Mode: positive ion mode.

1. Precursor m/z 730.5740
135.115[28],
184.073[999],
185.077[32],
294.316[54] C20H40N+,
307.299[51] C21H39O+,
308.296[67] C20H38NO+,
337.273[399] C21H37O3+,
338.276[63],
339.286[308] C21H39O3+,
340.291[100],
392.294[107],
542.487[29],
543.493[48],
544.495[38],
587.538[41] C39H71O3+,
588.539[41],
589.552[109] C39H73O3+,
591.569[74] C39H75O3+,
592.583[34],
667.500[33],
668.488[46],
727.565[32]
Call: The ion is C41H81NO7P+. Likely class: Glycerophospholipids. RT 593 s.

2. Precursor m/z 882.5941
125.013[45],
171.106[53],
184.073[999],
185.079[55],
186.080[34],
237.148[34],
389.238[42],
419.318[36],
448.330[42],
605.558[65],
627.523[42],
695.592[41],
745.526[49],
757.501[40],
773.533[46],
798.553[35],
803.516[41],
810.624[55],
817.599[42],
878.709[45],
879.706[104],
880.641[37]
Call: phosphatidylcholine; PC 44:10; C52H84NO8P; [M+H]+. RT 594 s.

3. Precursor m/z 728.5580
135.116[78] C10H15+,
146.982[165],
184.073[999],
185.078[85],
337.273[932] C21H37O3+,
338.276[183],
339.287[462] C21H39O3+,
362.273[75],
390.273[95],
392.295[313] C27H38NO+,
542.488[583],
543.489[244],
544.496[122],
585.516[197],
587.537[137] C39H71O3+,
589.555[108] C39H73O3+,
591.567[92] C39H75O3+,
666.481[561] C38H69NO6P+ (C3H10O lost),
667.483[296],
668.487[92],
725.552[184],
726.555[285]
Call: The ion is C41H79NO7P+. Likely class: Glycerophospholipids. RT 606 s.

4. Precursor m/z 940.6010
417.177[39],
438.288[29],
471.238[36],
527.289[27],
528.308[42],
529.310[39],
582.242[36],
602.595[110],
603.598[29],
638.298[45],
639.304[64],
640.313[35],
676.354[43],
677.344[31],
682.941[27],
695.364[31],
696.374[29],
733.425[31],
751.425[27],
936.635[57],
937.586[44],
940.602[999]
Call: Unknown. RT 608 s.

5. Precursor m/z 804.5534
86.095[36],
146.981[38],
184.073[999],
185.077[53],
185.103[21],
264.270[21],
361.284[30],
362.283[24],
599.496[26],
600.506[28],
621.487[126],
622.491[42],
623.495[30],
745.476[149] C43H70O8P+ (C3H9N lost),
746.481[43],
747.493[43] C43H72O8P+ (C3H7N lost),
800.662[26],
801.585[25],
801.657[56],
802.594[25],
802.672[35],
804.556[174] C46H79NO8P+ precursor
Call: Lipid PC 38:7 (C46H78NO8P, [M+H]+); chains and positions are not fixed. RT 613 s.

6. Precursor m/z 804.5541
146.982[114],
157.098[16],
184.073[999],
185.076[89],
186.082[24],
361.274[40],
362.284[25],
389.300[18],
599.501[40],
621.483[161],
622.485[44],
623.490[49],
745.476[116] C43H70O8P+ (C3H9N lost),
746.480[87],
747.479[22],
748.499[38],
749.516[20],
759.530[22],
801.659[38],
802.576[15],
802.686[20],
804.554[141] C46H79NO8P+ precursor
Call: Lipid PC 38:7 (C46H78NO8P, [M+H]+); chains and positions are not fixed. RT 615 s.

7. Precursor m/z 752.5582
97.100[114],
133.103[85],
164.010[129] C4H7NO4P+,
184.074[991],
185.075[252],
186.076[95],
189.164[81] C14H21+,
203.179[85] C15H23+,
269.227[111] C20H29+,
307.300[119] C21H39O+,
330.280[107] C22H36NO+,
339.288[95] C21H39O3+,
361.274[999] C23H37O3+,
362.278[261],
363.286[155] C23H39O3+,
385.269[133] C18H42O6P+,
392.295[294] C27H38NO+,
611.538[165] C41H71O3+,
612.545[100] C37H75NO3P+,
613.559[107],
750.527[145],
752.550[115] C43H79NO7P+ precursor
Call: The ion is C43H79NO7P+. Likely class: Glycerophospholipids. RT 627 s.

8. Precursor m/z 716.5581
184.074[999],
185.073[16],
252.267[15],
256.264[34],
264.269[82] C18H34N+,
265.260[42],
282.222[14],
282.280[146] C18H36NO+,
283.286[22],
300.292[129],
301.292[26],
318.303[122],
339.290[13],
520.508[65] C34H66NO2+,
521.511[20],
538.519[453] C34H68NO3+,
539.523[174],
556.531[281] C34H70NO4+,
557.532[82],
655.471[18],
713.553[35],
714.558[31]
Call: ether phosphatidylcholine; PC O-32:2; C40H78NO7P; [M+H]+. RT 629 s.

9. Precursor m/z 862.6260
145.052[40],
184.073[122],
252.270[69],
264.269[999] C18H34N+,
265.271[190],
266.276[47],
282.278[75] C18H36NO+,
283.280[47],
490.496[57] C33H64NO+,
491.498[29],
502.499[260] C34H64NO+,
503.503[71],
504.517[35],
505.514[27],
520.508[885] C34H66NO2+,
521.512[320],
522.527[65],
682.562[63] C40H76NO7+,
725.533[29],
844.614[195] C46H86NO12+ (H2O lost),
845.621[66],
846.656[32]
Call: Lipid Hex2Cer 18:1;O2/16:0 (C46H87NO13, [M+H]+), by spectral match. (dihexosylceramide). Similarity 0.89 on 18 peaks. RT 631 s.

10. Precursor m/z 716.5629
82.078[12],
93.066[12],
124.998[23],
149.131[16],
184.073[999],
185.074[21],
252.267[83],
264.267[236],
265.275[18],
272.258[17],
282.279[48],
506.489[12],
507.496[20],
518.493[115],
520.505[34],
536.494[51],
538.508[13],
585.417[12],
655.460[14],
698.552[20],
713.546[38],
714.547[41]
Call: Not annotated. RT 644 s.

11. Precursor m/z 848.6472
119.084[70],
184.023[66],
184.074[999],
237.013[105],
261.214[61],
283.050[54] C16H12O3P+,
309.163[55],
435.407[83],
597.556[86] C41H73O2+,
641.593[55],
643.606[132],
780.565[65],
784.606[56],
787.604[90] C48H84O6P+ (C2H7NO lost),
789.569[196],
789.663[68],
790.560[95],
792.529[56],
794.588[55],
807.998[133],
846.616[64],
848.649[348] C50H91NO7P+ precursor
Call: Level 3: PC O-42:6 | C50H90NO7P | [M+H]+. Only the total of carbons and double bonds is known. RT 648 s.

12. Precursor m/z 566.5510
97.100[76] C7H13+,
121.104[100],
137.054[79],
236.237[125] C16H30N+,
240.150[49],
252.268[151] C17H34N+,
264.267[999] C18H34N+,
265.270[311],
266.275[62],
280.261[80] C18H34NO+,
282.276[510],
283.054[64],
283.286[164],
284.302[49],
350.215[69],
370.149[70],
507.249[54],
530.530[121] C36H68NO+ (2 H2O lost),
548.527[75],
564.609[53]
Call: Head-group and chain ions give ceramide: Cer 18:1;O2/18:0, C36H71NO3, [M+H]+. Double-bond positions are not determined. RT 653 s.

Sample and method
Species: Homo sapiens
MS platform: maXis
Study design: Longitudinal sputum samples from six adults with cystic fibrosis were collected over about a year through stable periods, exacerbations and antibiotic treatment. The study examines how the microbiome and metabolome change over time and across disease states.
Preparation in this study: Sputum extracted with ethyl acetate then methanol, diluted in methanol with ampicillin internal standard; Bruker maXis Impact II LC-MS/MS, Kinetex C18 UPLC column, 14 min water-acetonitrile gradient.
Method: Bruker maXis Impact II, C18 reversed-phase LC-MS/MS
Clinical group: cystic fibrosis
Material: sputum
Extract: ethyl acetate and methanol
Project: Longitudinal CF Sputum Samples
